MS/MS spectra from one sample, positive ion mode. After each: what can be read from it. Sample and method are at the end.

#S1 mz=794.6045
184.073 ... 1000, 794.608 ... 289 precursor, 185.076 ... 139, 737.908 ... 80, 463.141 ... 66, 543.170 ... 59, 86.096 ... 45 C5H12N+, 758.849 ... 38, 703.373 ... 38, 648.404 ... 38, 648.220 ... 28, 298.133 ... 28, 736.340 ... 23, 169.119 ... 21
Annotation: Lipid: PC O-38:5 (C46H84NO7P, [M+H]+). Sum composition; the individual chains are not resolved. It comes off at 0.9 min.

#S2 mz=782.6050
184.073 ... 1000, 86.096 ... 203 C5H12N+, 89.060 ... 166, 71.048 ... 161 C4H7O+, 70.065 ... 161 C4H8N+, 202.119 ... 125, 98.983 ... 108, 166.059 ... 101, 125.001 ... 94 C2H6O4P+, 413.194 ... 87, 293.161 ... 81, 628.638 ... 72 C43H82NO+, 121.100 ... 69, 186.082 ... 66, 316.125 ... 56, 314.033 ... 47, 450.213 ... 47, 291.971 ... 45, 488.211 ... 45, 184.122 ... 44, 493.345 ... 32, 135.116 ... 27, 503.388 ... 25, 516.321 ... 23
Annotation: Best ion formula, uncertain: C45H85NO7P+. It comes off at 1.0 min.

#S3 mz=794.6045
184.073 ... 1000, 86.095 ... 513, 124.999 ... 302 C2H6O4P+, 136.059 ... 79, 93.055 ... 65 C3H9O3+, 182.107 ... 57, 169.078 ... 56, 163.108 ... 46, 330.135 ... 40, 154.084 ... 40, 87.099 ... 29, 412.081 ... 27, 715.271 ... 24, 145.047 ... 23, 186.077 ... 23
Annotation: ether phosphatidylcholine; PC O-38:5; C46H84NO7P; [M+H]+. It comes off at 1.0 min.

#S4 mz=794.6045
184.073 ... 1000, 794.600 ... 448 precursor, 681.311 ... 116, 112.086 ... 93, 86.097 ... 89 C5H12N+, 776.447 ... 67, 770.497 ... 66, 185.078 ... 44, 784.430 ... 42, 716.216 ... 36, 779.400 ... 31, 579.259 ... 30, 777.228 ... 27, 510.393 ... 23, 658.771 ... 22
Annotation: Lipid: PC O-38:5 (C46H84NO7P, [M+H]+). Only the total of carbons and double bonds is known. It comes off at 1.0 min.

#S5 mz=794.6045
184.074 ... 1000, 794.609 ... 406 precursor, 61.083 ... 135, 451.232 ... 92, 773.173 ... 87, 604.805 ... 83, 403.321 ... 57 C26H43O3+, 185.075 ... 53, 362.227 ... 42, 533.196 ... 36, 380.128 ... 35, 777.339 ... 34, 397.270 ... 28
Annotation: [M+H]+ of PC O-38:5, C46H84NO7P (rule-based lipid annotation). It comes off at 1.1 min.

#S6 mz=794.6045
184.073 ... 1000, 86.096 ... 451 C5H12N+, 125.001 ... 288 C2H6O4P+, 57.069 ... 105 C4H9+, 186.077 ... 104, 148.110 ... 102, 88.103 ... 65, 163.113 ... 64, 185.075 ... 58, 71.072 ... 55, 104.105 ... 46, 362.225 ... 39, 350.089 ... 30, 60.081 ... 30, 419.214 ... 30, 145.051 ... 26, 426.319 ... 21
Annotation: ether phosphatidylcholine; PC O-38:5; C46H84NO7P; [M+H]+. Only the total of carbons and double bonds is known. It comes off at 1.1 min.

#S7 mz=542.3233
124.999 ... 1000 C2H6O4P+, 104.106 ... 849 C5H14NO+, 86.096 ... 806 C5H12N+, 184.073 ... 674, 60.080 ... 298 C3H10N+, 98.983 ... 281, 71.072 ... 216, 126.002 ... 142, 93.056 ... 121, 55.054 ... 118 C4H7+, 212.009 ... 118, 166.059 ... 108, 79.051 ... 108, 96.054 ... 106, 58.065 ... 92 C3H8N+, 69.071 ... 92, 134.064 ... 83, 236.120 ... 70, 110.072 ... 68, 119.059 ... 65, 73.028 ... 62 C3H5O2+, 129.054 ... 53 C6H9O3+, 95.050 ... 49 C6H7O+, 85.101 ... 48 C6H13+, 185.080 ... 40 C9H13O4+, 131.087 ... 40, 117.072 ... 39, 162.114 ... 36
Annotation: Lipid: LPC 20:5 (C28H48NO7P, [M+H]+). Double-bond position and branching are not determined. It comes off at 1.3 min.

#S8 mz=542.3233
184.072 ... 1000, 104.106 ... 369 C5H14NO+, 542.325 ... 163 precursor, 185.074 ... 73, 86.097 ... 69 C5H12N+, 359.255 ... 52, 471.223 ... 49, 60.081 ... 49 C3H10N+, 360.266 ... 43 C19H39NO3P+, 524.307 ... 28, 114.068 ... 25, 526.776 ... 23, 525.259 ... 23, 478.751 ... 21
Annotation: Fragments are those of a lysophosphatidylcholine. Mass fits LPC 20:5, C28H48NO7P, as [M+H]+. It comes off at 1.3 min.

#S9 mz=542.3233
184.073 ... 1000, 86.096 ... 394 C5H12N+, 124.998 ... 393, 104.107 ... 319 C5H14NO+, 91.053 ... 96, 87.100 ... 95, 60.044 ... 95 C2H6NO+, 67.055 ... 89 C5H7+, 128.061 ... 85, 212.115 ... 84, 241.036 ... 82, 330.863 ... 80, 185.074 ... 72, 492.379 ... 64, 270.157 ... 52, 118.064 ... 51 C8H8N+, 169.086 ... 48 C9H13O3+, 186.082 ... 37, 357.152 ... 35, 97.102 ... 31, 89.059 ... 30, 181.121 ... 29, 287.064 ... 29, 143.085 ... 27, 180.081 ... 22, 375.829 ... 22
Annotation: Fragments are those of a lysophosphatidylcholine. Mass fits LPC 20:5, C28H48NO7P, as [M+H]+. It comes off at 1.3 min.

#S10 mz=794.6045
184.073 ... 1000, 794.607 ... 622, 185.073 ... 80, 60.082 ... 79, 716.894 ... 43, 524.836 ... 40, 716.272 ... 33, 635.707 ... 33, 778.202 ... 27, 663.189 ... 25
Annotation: Level 3: PC O-38:5 | C46H84NO7P | [M+H]+. Sum composition; the individual chains are not resolved. It comes off at 1.3 min.

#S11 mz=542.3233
184.072 ... 1000, 104.107 ... 379 C5H14NO+, 89.059 ... 271, 86.096 ... 253 C5H12N+, 125.000 ... 158 C2H6O4P+, 185.074 ... 152, 125.103 ... 83, 280.145 ... 71, 468.925 ... 67, 71.072 ... 64, 147.077 ... 53, 199.132 ... 36, 344.192 ... 31, 407.134 ... 29, 502.113 ... 24, 60.079 ... 22
Annotation: [M+H]+ of LPC 20:5, C28H48NO7P (rule-based lipid annotation). It comes off at 1.3 min.

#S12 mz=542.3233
86.096 ... 1000 C5H12N+, 104.107 ... 567 C5H14NO+, 184.073 ... 544, 125.000 ... 375 C2H6O4P+, 72.075 ... 118, 117.066 ... 112, 95.085 ... 101 C7H11+, 93.068 ... 95, 81.059 ... 88, 98.984 ... 86 H4O4P+, 354.191 ... 82, 185.071 ... 80, 81.069 ... 80 C6H9+, 55.019 ... 67, 71.072 ... 53, 109.103 ... 50, 87.095 ... 49, 61.077 ... 42, 154.085 ... 42 C8H12NO2+, 226.118 ... 34, 335.127 ... 33, 194.064 ... 32, 217.092 ... 31, 143.083 ... 29, 91.053 ... 29, 105.107 ... 24, 106.064 ... 21
Annotation: Level 3: LPC 20:5 | C28H48NO7P | [M+H]+. The chain is known only by its carbons and double bonds. It comes off at 1.3 min.

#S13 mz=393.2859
57.070 ... 1000 C4H9+, 209.126 ... 224, 376.260 ... 167 C21H34N3O3+, 58.074 ... 157, 292.200 ... 147, 86.097 ... 141 C5H12N+, 208.142 ... 115, 114.066 ... 101 C4H8N3O+, 184.072 ... 99, 275.174 ... 94 C16H23N2O2+, 60.081 ... 79 C3H10N+, 218.996 ... 78, 276.178 ... 76, 191.115 ... 73 C6H15N4O3+, 302.186 ... 72, 125.072 ... 69 C6H9N2O+, 69.069 ... 68 C5H9+, 170.096 ... 63 C12H12N+, 293.209 ... 60, 218.129 ... 60 C12H16N3O+, 270.860 ... 60, 260.153 ... 60, 223.148 ... 59, 210.131 ... 57, 125.001 ... 53, 190.095 ... 51, 378.265 ... 48, 55.053 ... 48 C4H7+
Annotation: Best ion formula, uncertain: C21H37N4O3+. It comes off at 1.4 min.
Candidates for C21H33N3O3 [M+NH4]+, with the chance of each: CC(C)(C)C(=O)Nc1cc(NC(=O)C(C)(C)C)cc(NC(=O)C(C)(C)C)c1 0.18 | something else 0.82

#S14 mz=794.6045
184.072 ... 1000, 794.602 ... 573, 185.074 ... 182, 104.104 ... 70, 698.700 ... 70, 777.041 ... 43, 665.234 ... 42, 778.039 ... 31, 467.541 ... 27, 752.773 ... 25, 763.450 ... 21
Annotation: ether phosphatidylcholine; PC O-38:5; C46H84NO7P; [M+H]+. Only the total of carbons and double bonds is known. It comes off at 1.4 min.

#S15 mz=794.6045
184.073 ... 1000, 86.096 ... 319 C5H12N+, 185.075 ... 118, 124.999 ... 116 C2H6O4P+, 98.983 ... 105, 414.249 ... 48, 155.105 ... 32, 261.021 ... 25, 324.209 ... 24, 596.399 ... 22, 56.049 ... 21
Annotation: ether phosphatidylcholine; PC O-38:5; C46H84NO7P; [M+H]+. Only the total of carbons and double bonds is known. It comes off at 1.4 min.

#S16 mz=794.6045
184.074 ... 1000, 794.602 ... 385 precursor, 86.098 ... 122, 709.368 ... 75, 124.997 ... 72, 186.088 ... 50 C5H17NO4P+, 759.432 ... 24
Annotation: ether phosphatidylcholine; PC O-38:5; C46H84NO7P; [M+H]+. Only the total of carbons and double bonds is known. It comes off at 1.4 min.

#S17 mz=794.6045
184.073 ... 1000, 86.096 ... 668 C5H12N+, 124.999 ... 136 C2H6O4P+, 110.094 ... 90, 338.096 ... 89, 60.081 ... 85 C3H10N+, 57.069 ... 84, 185.075 ... 81, 83.084 ... 76, 166.063 ... 71 C5H13NO3P+, 85.100 ... 46 C6H13+, 186.077 ... 38, 264.268 ... 37, 388.124 ... 34, 213.133 ... 32, 350.817 ... 25, 771.487 ... 21
Annotation: Lipid: PC O-38:5 (C46H84NO7P, [M+H]+). Sum composition; the individual chains are not resolved. It comes off at 1.4 min.

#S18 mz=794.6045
184.073 ... 1000, 794.604 ... 551 precursor, 216.040 ... 103, 125.000 ... 92 C2H6O4P+, 611.488 ... 50, 760.462 ... 49, 779.461 ... 47, 321.154 ... 45, 185.078 ... 41, 300.880 ... 36, 780.469 ... 33, 686.629 ... 26
Annotation: Level 3: PC O-38:5 | C46H84NO7P | [M+H]+. It comes off at 1.5 min.

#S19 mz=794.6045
184.073 ... 1000, 124.998 ... 209, 86.096 ... 195 C5H12N+, 186.073 ... 55, 185.075 ... 53, 278.161 ... 38, 72.081 ... 30, 57.069 ... 29, 239.148 ... 28, 523.225 ... 25, 691.245 ... 22
Annotation: ether phosphatidylcholine; PC O-38:5; C46H84NO7P; [M+H]+. Only the total of carbons and double bonds is known. It comes off at 1.5 min.

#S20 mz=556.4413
89.059 ... 1000 C4H9O2+, 57.069 ... 499 C4H9+, 85.100 ... 292 C6H13+, 90.061 ... 262, 59.050 ... 219 C3H7O+, 71.084 ... 189, 184.071 ... 161, 60.045 ... 159, 433.733 ... 144, 212.117 ... 125, 122.098 ... 123, 124.997 ... 116, 73.068 ... 96, 246.046 ... 79, 71.049 ... 77 C4H7O+, 87.044 ... 64 C4H7O2+, 86.095 ... 64, 243.974 ... 58, 334.011 ... 56, 385.138 ... 42, 114.061 ... 39, 133.084 ... 24
Annotation: Ion C28H62NO9+, likely [M+NH4]+ of C28H58O9; structure open. It comes off at 1.5 min.
Candidates for C28H58O9 [M+NH4]+, with the chance of each: Octaethylene glycol monododecyl ether, CCCCCCCCCCCCOCCOCCOCCOCCOCCOCCOCCOCCO 0.45 | CCCCCCOCCOCCOCCOCCOCCOCCOCCOCCOCCCCCC 0.04 | something else 0.51

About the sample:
Organism or sample type: Tunicata
Acquired on: 6545 Q-TOF LC/MS
Preparation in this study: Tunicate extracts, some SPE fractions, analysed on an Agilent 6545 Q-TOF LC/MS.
Material: tunicate
Method: Agilent 6545 Q-TOF LC/MS
Project: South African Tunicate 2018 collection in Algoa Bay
